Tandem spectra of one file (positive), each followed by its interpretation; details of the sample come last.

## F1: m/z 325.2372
25-100% | 81.0701 [C6H9+]; 95.0857 [C7H11+]; 109.1013 [C8H13+]; 125.0962 [C8H13O+]; 133.1013 [C10H13+]; 151.1120 [C10H15O+]; 275.2003 [C18H27O2+ loss of CH6O2]; 293.2108 [C18H29O3+ loss of CH4O]
5-25% | 93.0700 [C7H9+]; 97.1013 [C7H13+]
Interpretation: Likely formula C19H32O4 ([M+H]+, ion C19H33O4+). Likely class: Fatty Acyls. Confidence 0.95. Retention time: 5.5 min.

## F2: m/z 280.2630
25-100% | 280.2632 [C18H34NO+ precursor]
5-25% | 81.0701 [C6H9+]; 83.0858 [C6H11+]; 93.0701 [C7H9+]; 95.0856 [C7H11+]; 97.1013 [C7H13+]; 107.0856 [C8H11+]; 109.1013 [C8H13+]; 121.1013 [C9H13+]; 250.2528 [C17H32N+ loss of CH2O]
Interpretation: The ion is C18H34NO+. Confidence 0.98. Retention time: 4.9 min.

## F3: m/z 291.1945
25-100% | 151.1117 [C10H15O+]; 291.1948 [C18H27O3+ precursor]
5-25% | 81.0700 [C6H9+]; 91.0542 [C7H7+]; 93.0700 [C7H9+]; 95.0857 [C7H11+]; 107.0856 [C8H11+]; 109.0648 [C7H9O+]; 119.0870; 273.1847 [C18H25O2+ loss of H2O]
Interpretation: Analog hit: FA 18:4;O | [M+H-H2O]+ | delta +15.9949 | +O. That gives C18H27O3+. Treat the relationship as a lead only. Retention time: 4.9 min.

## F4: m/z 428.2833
25-100% | 166.0535 [C5H12NO3S+]; 364.2851 [C22H38NO3+ loss of CH4OS]; 365.2883
5-25% | 75.0266; 102.0550 [C4H8NO2+]; 149.0269 [C5H9O3S+]; 167.0569; 318.2791 [C21H36NO+]
Interpretation: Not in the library, but it fragments like FA 18:2 amide of methionine offset by +15.9949 = +O. That gives C23H41NO4S ([M+H]+). The scaffold is a hypothesis. Retention time: 5.2 min.

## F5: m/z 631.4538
25-100% | 319.2242 [C18H32NaO3+]; 335.2191 [C18H32NaO4+]; 631.4539 [C36H64NaO7+ precursor]
5-25% | 75.0443 [C3H7O2+]; 81.0700 [C6H9+]; 95.0856 [C7H11+]; 195.0993 [C9H16NaO3+]; 320.2275; 336.2226; 353.2300 [C18H34NaO5+]
Interpretation: Likely formula C36H64O7 ([M+Na]+, ion C36H64NaO7+). Likely class: Fatty Acyls. Confidence 0.95. Retention time: 5.8 min.

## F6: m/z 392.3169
25-100% | 86.0966 [C5H12N+]; 132.1021 [C6H14NO2+]
5-25% | 81.0701 [C6H9+]; 89.0598; 93.0701 [C7H9+]; 95.0857 [C7H11+]; 133.0862; 133.1062; 149.0235 [C8H5O3+]; 195.1230
Interpretation: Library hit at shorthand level: FA 18:3 amide of leucine | C24H41NO3 | [M+H]+. (N-acyl amide). Retention time: 5.5 min.

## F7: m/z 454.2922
25-100% | 313.2732 [C19H37O3+]; 314.2765
5-25% | 81.0701 [C6H9+]; 95.0855 [C7H11+]; 109.1012 [C8H13+]; 155.0104 [C3H8O5P+]; 282.2788 [C18H36NO+]; 338.2765
0-5% | 85.1014 [C6H13+]
Interpretation: Fragments are those of a lysophosphatidylethanolamine. Mass fits LPE 16:0, C21H44NO7P, as [M+H]+. Branching and the place of the chain on the backbone are not determined. Retention time: 5.2 min.

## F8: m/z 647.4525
25-100% | 647.4499 [C36H64NaO8+ precursor]
5-25% | 335.2192 [C18H32NaO4+]; 353.2303 [C18H34NaO5+]
0-5% | 133.0861; 317.2091 [C18H30NaO3+]; 336.2229; 547.3608 [C30H52NaO7+]; 559.3622 [C31H52NaO7+ loss of C5H12O]; 629.4393 [C36H62NaO7+ loss of H2O]; 630.4424
Interpretation: The ion is C36H64NaO8+. Confidence 0.95. Retention time: 5.6 min.

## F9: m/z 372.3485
25-100% | 116.1071 [C6H14NO+]; 282.2789 [C18H36NO+ loss of C4H10O2]; 300.2892 [C18H38NO2+ loss of C4H8O]; 372.3479 [C22H46NO3+ precursor]
5-25% | 81.0701 [C6H9+]; 95.0856 [C7H11+]; 270.2791 [C17H36NO+]; 283.2825; 301.2924; 354.3005
Interpretation: Likely formula C22H45NO3 ([M+H]+, ion C22H46NO3+). Confidence 0.95. Retention time: 5.4 min.

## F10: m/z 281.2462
25-100% | 81.0701 [C6H9+]; 83.0857 [C6H11+]; 93.0699 [C7H9+]; 95.0856 [C7H11+]; 97.1012 [C7H13+]; 109.1013 [C8H13+]; 121.1012 [C9H13+]; 133.0649; 252.2684; 264.2680
Interpretation: The ion is C18H33O2+. Likely class: Fatty Acyls. Confidence 1.00. Retention time: 5.0 min.

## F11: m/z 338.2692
25-100% | 81.0701 [C6H9+]; 95.0856 [C7H11+]; 109.1013 [C8H13+]; 166.1592 [C11H20N+]; 235.1695 [C15H23O2+]; 236.1729; 296.2581 [C18H34NO2+ loss of C2H2O]; 338.2697 [C20H36NO3+ precursor]
5-25% | 83.0858 [C6H11+]; 107.0857 [C8H11+]
Interpretation: The ion is C20H36NO3+. Confidence 1.00. Retention time: 5.4 min.

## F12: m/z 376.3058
25-100% | 81.0700 [C6H9+]; 109.1012 [C8H13+]; 125.0960 [C8H13O+]; 159.1170 [C12H15+]; 173.1174 [C9H17O3+]; 177.1275 [C12H17O+]; 187.1330 [C10H19O3+]; 203.1278 [C10H19O4+]; 241.1834; 277.2158 [C18H29O2+ loss of C2H13NO3]
Interpretation: Likely formula C20H38O5 ([M+NH4]+, ion C20H42NO5+). Likely class: Fatty Acyls. Confidence 0.96. Retention time: 5.0 min.

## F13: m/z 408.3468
25-100% | 86.0966 [C5H12N+]; 146.1176 [C7H16NO2+]
5-25% | 81.0701 [C6H9+]; 95.0856 [C7H11+]; 107.0856 [C8H11+]; 109.1012 [C8H13+]; 147.1209; 151.0755; 191.1068; 203.1067
Interpretation: Level 3: related to FA 18:2 amide of leucine, with +CH2 (+14.0157 Da). Formula C25H45NO3, [M+H]+. Likely change: one more CH2 (methylated form or homolog). Treat the relationship as a lead only. Retention time: 5.8 min.

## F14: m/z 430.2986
25-100% | 166.0535 [C5H12NO3S+]; 366.3006 [C22H40NO3+ loss of CH4OS]; 367.3040
5-25% | 75.0266 [C3H7S+]; 102.0550 [C4H8NO2+]; 112.9999; 119.0857 [C9H11+]; 149.0268 [C5H9O3S+]; 169.0262; 320.2945 [C21H38NO+]
Interpretation: Likely formula C23H43NO4S ([M+H]+, ion C23H44NO4S+). Likely class: Carboxylic acids and derivatives. Confidence 0.95. Retention time: 5.4 min.

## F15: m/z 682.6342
25-100% | 262.2529 [C18H32N+]; 280.2633 [C18H34NO+]; 298.2737 [C18H36NO2+]; 664.6248 [C42H82NO4+ loss of H2O]; 665.6288
5-25% | 81.0701 [C6H9+]; 95.0856 [C7H11+]; 134.9819; 571.4710; 646.6133 [C42H80NO3+ loss of 2 H2O]
Interpretation: The ion is C42H84NO5+. Confidence 0.96. Retention time: 5.6 min.

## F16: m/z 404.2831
25-100% | 166.0535 [C5H12NO3S+]; 340.2850 [C20H38NO3+ loss of CH4OS]; 341.2883
5-25% | 75.0266 [C3H7S+]; 102.0551 [C4H8NO2+]; 149.0269 [C5H9O3S+]; 167.0570; 284.2665; 294.2791 [C19H36NO+]; 363.2146
Interpretation: Likely formula C21H41NO4S ([M+H]+, ion C21H42NO4S+). Likely class: Carboxylic acids and derivatives. Confidence 0.96. Retention time: 5.3 min.
Possible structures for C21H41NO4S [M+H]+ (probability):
  14% 2-(hexadecanoylamino)-4-methylsulfinylbutanoic acid, CCCCCCCCCCCCCCCC(=O)NC(CCS(C)=O)C(=O)O (in silico)
  86% other

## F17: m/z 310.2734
25-100% | 292.2631 [C19H34NO+ loss of H2O]; 293.2661; 310.2735 [C19H36NO2+ precursor]
5-25% | 81.0700 [C6H9+]; 93.0700 [C7H9+]; 95.0856 [C7H11+]; 121.1013 [C9H13+]; 124.0771; 274.2527 [C19H32N+ loss of 2 H2O]; 275.1999
Interpretation: The ion is C19H36NO2+. Confidence 0.99. Retention time: 4.7 min.

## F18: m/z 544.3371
25-100% | 86.0966 [C5H12N+]; 104.1071 [C5H14NO+]; 146.9819 [C2H5NaO4P+]; 339.2897 [C21H39O3+]; 485.2639 [C23H43NaO7P+ loss of C3H9N]; 486.2675; 544.3375 [C26H52NNaO7P+ precursor]
5-25% | 81.0701 [C6H9+]; 95.0857 [C7H11+]; 340.2934
Interpretation: C26H52NO7P, seen as [M+Na]+: LPC 18:1. Class: lysophosphatidylcholine. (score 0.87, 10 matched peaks). Retention time: 5.2 min.

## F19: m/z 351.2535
25-100% | 81.0701 [C6H9+]; 93.0700 [C7H9+]; 95.0856 [C7H11+]; 107.0856 [C8H11+]; 121.1013 [C9H13+]; 135.1169 [C10H15+]; 151.1119 [C10H15O+]; 179.1432 [C12H19O+]; 277.2159 [C18H29O2+ loss of C3H6O2]; 292.2267
Interpretation: The ion is C21H35O4+. Confidence 1.00. Retention time: 5.1 min.

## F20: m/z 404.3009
25-100% | 109.1013 [C8H13+]; 173.1174 [C9H17O3+]; 229.1436 [C12H21O4+]
5-25% | 81.0701 [C6H9+]; 93.0702 [C7H9+]; 95.0865 [C7H11+]; 159.1191; 230.1504; 269.1790; 365.2365
Interpretation: Likely formula C21H38O6 ([M+NH4]+, ion C21H42NO6+). Confidence 0.95. Retention time: 4.7 min.

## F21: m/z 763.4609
25-100% | 85.0285 [C4H5O2+]; 103.0390 [C4H7O3+]; 127.0390 [C6H7O3+]; 187.0602 [C8H11O5+]
5-25% | 99.0440 [C5H7O2+]; 109.0285 [C6H5O2+]; 145.0495 [C6H9O4+]; 271.0811 [C12H15O7+]; 289.0915 [C12H17O8+]; 575.5040
Interpretation: The ion is C42H67O12+. Confidence 0.98. Retention time: 4.9 min.

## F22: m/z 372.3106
25-100% | 116.0707
5-25% | 81.0702 [C6H9+]; 83.0858 [C6H11+]; 95.0857 [C7H11+]; 97.1013 [C7H13+]; 109.1024; 119.0870; 134.0832; 135.1189; 354.3431
Interpretation: The ion is C21H42NO4+. Confidence 0.98. Retention time: 5.3 min.

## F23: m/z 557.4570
25-100% | 557.4570 [C36H61O4+ precursor]
5-25% | 81.0701 [C6H9+]; 95.0857 [C7H11+]; 105.0700 [C8H9+]; 119.0857 [C9H11+]; 145.1013 [C11H13+]; 161.1327 [C12H17+]; 175.1484 [C13H19+]; 521.4357 [C36H57O2+ loss of 2 H2O]; 539.4470 [C36H59O3+ loss of H2O]
Interpretation: Ion formula probably C36H61O4+. Confidence 0.70. Retention time: 5.2 min.

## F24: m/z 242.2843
25-100% | 242.2842 [C16H36N+ precursor]
5-25% | 130.1592 [C8H20N+]
0-5% | 81.0708; 84.0815; 95.0864; 97.1021 [C7H13+]; 123.1175; 193.1245; 226.2547; 239.2837
Interpretation: The ion is C16H36N+. Likely class: Organonitrogen compounds. Confidence 1.00. Retention time: 4.7 min.

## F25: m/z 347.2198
25-100% | 347.2197 [C19H32NaO4+ precursor]
0-5% | 81.0707 [C6H9+]; 95.0856 [C7H11+]; 107.0867; 109.1022 [C8H13+]; 121.1011 [C9H13+]; 269.1940; 287.1997; 310.3096; 328.3193
Interpretation: Likely formula C19H32O4 ([M+Na]+, ion C19H32NaO4+). Confidence 0.92. Retention time: 5.2 min.
Possible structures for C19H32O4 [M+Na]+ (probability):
  6% CC(=O)OCC1C(C)(OC(C)=O)CCC2C(C)(C)CCCC21C
  5% 11,12-Diacetoxydrimane, CC(=O)OCC1CCC2C(C)(C)CCCC2(C)C1COC(C)=O
  89% other

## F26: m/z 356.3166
25-100% | 118.0863 [C5H12NO2+]
5-25% | 81.0701 [C6H9+]; 83.0857 [C6H11+]; 95.0856 [C7H11+]; 109.1012 [C8H13+]; 121.1011 [C9H13+]; 135.1169 [C10H15+]; 247.2419 [C18H31+]; 265.2522 [C18H33O+ loss of C3H9NO2]; 339.2898 [C21H39O3+ loss of NH3]
Interpretation: The ion is C21H42NO3+. Likely class: Carboxylic acids and derivatives. Confidence 1.00. Retention time: 5.7 min.

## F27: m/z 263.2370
25-100% | 81.0701 [C6H9+]; 95.0856 [C7H11+]; 109.1013 [C8H13+]; 121.1012 [C9H13+]; 123.1169 [C9H15+]; 245.2264 [C18H29+ loss of H2O]; 263.2368 [C18H31O+ precursor]
5-25% | 93.0700 [C7H9+]; 133.1012 [C10H13+]; 161.1326 [C12H17+]
Interpretation: The ion is C18H31O+. Likely class: Fatty Acyls. May be an in-source fragment. Confidence 1.00. Retention time: 5.5 min.

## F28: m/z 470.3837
25-100% | 216.1598 [C11H22NO3+]; 280.2634 [C18H34NO+]; 298.2738 [C18H36NO2+]; 470.3844 [C27H52NO5+ precursor]
5-25% | 81.0701 [C6H9+]; 95.0857 [C7H11+]; 109.1014 [C8H13+]; 198.1488 [C11H20NO2+]; 217.1627; 299.2766
Interpretation: Ion formula probably C27H52NO5+. Confidence 0.78. Retention time: 5.1 min.

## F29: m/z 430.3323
25-100% | 120.0809 [C8H10N+]; 166.0864 [C9H12NO2+]
5-25% | 112.9998; 119.0857 [C9H11+]; 121.0843; 135.0807 [C9H11O+]; 167.0898; 169.0262; 311.2938 [C20H39O2+]; 430.3276 [C27H44NO3+ precursor]
Interpretation: Likely formula C27H43NO3 ([M+H]+, ion C27H44NO3+). Likely class: Carboxylic acids and derivatives. Confidence 0.95. Retention time: 5.8 min.

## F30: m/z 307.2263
25-100% | 81.0701 [C6H9+]; 93.0700 [C7H9+]; 95.0856 [C7H11+]; 107.0856 [C8H11+]; 123.0805 [C8H11O+]; 125.0962 [C8H13O+]; 133.1012 [C10H13+]; 137.0962 [C9H13O+]; 275.2003 [C18H27O2+ loss of CH4O]; 307.2263 [C19H31O3+ precursor]
Interpretation: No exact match. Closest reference: FA 18:3;O2 ([M+H-H2O]+ 293.2111), shifted by +14.0157 (+CH2). Ion formula C19H31O3+. Probably one more CH2 (methylated form or homolog); the site is not known. The link is tentative. Retention time: 5.5 min.

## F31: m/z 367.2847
25-100% | 165.1276 [C11H17O+]; 317.2474 [C21H33O2+ loss of CH6O2]; 318.2508; 349.2740 [C22H37O3+ loss of H2O]
5-25% | 81.0701 [C6H9+]; 99.0805 [C6H11O+]; 209.1902 [C14H25O+]; 289.2521 [C20H33O+ loss of C2H6O3]; 335.2580 [C21H35O3+ loss of CH4O]; 350.2772
Interpretation: The ion is C22H39O4+. Confidence 0.99. Retention time: 5.6 min.

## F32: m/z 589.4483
25-100% | 81.0701 [C6H9+]; 93.0700 [C7H9+]; 95.0857 [C7H11+]; 277.2161 [C18H29O2+]
5-25% | 107.0857 [C8H11+]; 109.1013 [C8H13+]; 121.1014 [C9H13+]; 135.1170 [C10H15+]; 151.1120 [C10H15O+]; 278.2196
Interpretation: The ion is C36H61O6+. Confidence 0.99. Retention time: 5.6 min.

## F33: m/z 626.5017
25-100% | 81.0701 [C6H9+]; 93.0700 [C7H9+]; 95.0856 [C7H11+]; 107.0856 [C8H11+]; 109.1013 [C8H13+]; 123.1169 [C9H15+]; 149.1327 [C11H17+]; 261.2212 [C18H29O+]; 277.2161 [C18H29O2+]; 279.2317 [C18H31O2+]
Interpretation: Likely formula C36H64O7 ([M+NH4]+, ion C36H68NO7+). Likely class: Fatty Acyls. Confidence 0.93. Retention time: 5.6 min.

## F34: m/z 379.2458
25-100% | 379.2460 [C20H36NaO5+ precursor]
0-5% | 82.9450; 89.0599; 109.1013 [C8H13+]; 118.0876; 155.1087; 173.1176 [C9H17O3+]; 179.1069 [C11H15O2+]; 187.1338 [C10H19O3+]; 265.1449
Interpretation: Likely formula C20H36O5 ([M+Na]+, ion C20H36NaO5+). This ion alone may not settle the call. Confidence 0.90. Retention time: 5.2 min.

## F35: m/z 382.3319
25-100% | 118.0863 [C5H12NO2+]
5-25% | 81.0700 [C6H9+]; 83.0858 [C6H11+]; 95.0856 [C7H11+]; 109.1012 [C8H13+]; 121.1013 [C9H13+]; 135.1168 [C10H15+]; 147.1169 [C11H15+]; 161.1347; 382.3315 [C23H44NO3+ precursor]
Interpretation: Likely formula C23H43NO3 ([M+H]+, ion C23H44NO3+). Likely class: Carboxylic acids and derivatives. Confidence 0.92. Retention time: 5.7 min.

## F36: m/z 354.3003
25-100% | 90.0550 [C3H8NO2+]; 312.2891 [C19H38NO2+ loss of C2H2O]; 354.3004 [C21H40NO3+ precursor]
5-25% | 81.0701 [C6H9+]; 83.0865 [C6H11+]; 95.0855 [C7H11+]; 97.1012 [C7H13+]; 109.1011 [C8H13+]; 142.1591 [C9H20N+]; 263.2367 [C18H31O+ loss of C3H9NO2]
Interpretation: Likely formula C21H39NO3 ([M+H]+, ion C21H40NO3+). Likely class: Carboxylic acids and derivatives. Confidence 0.85. Retention time: 5.8 min.

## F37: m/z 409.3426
25-100% | 84.0809 [C5H10N+]
5-25% | 85.0842; 130.0863 [C6H12NO2+]; 147.1127 [C6H15N2O2+]; 322.3102; 346.3107 [C23H40NO+ loss of CH5NO2]; 393.3845; 409.3426 [C24H45N2O3+ precursor]
Interpretation: Level 3: C24H44N2O3 | [M+H]+ | FA 18:2 amide of lysine or isomer. Class: N-acyl amide. Retention time: 5.0 min.

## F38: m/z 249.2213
25-100% | 81.0701 [C6H9+]; 151.1120 [C10H15O+ loss of C7H14]; 249.2214 [C17H29O+ precursor]
5-25% | 81.0338 [C5H5O+]; 93.0700 [C7H9+]; 95.0493 [C6H7O+]; 95.0856 [C7H11+]; 107.0858 [C8H11+]; 109.1013 [C8H13+]; 133.1014 [C10H13+]
Interpretation: The ion is C17H29O+. Confidence 0.98. Retention time: 5.3 min.

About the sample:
Organism: Zea mays with Bacillus subtilis
Acquired on: Q-Exactive
Preparation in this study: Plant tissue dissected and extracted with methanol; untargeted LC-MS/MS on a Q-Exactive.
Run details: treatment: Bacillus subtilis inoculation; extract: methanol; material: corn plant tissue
Title: Corn-Bacillus Interaction V
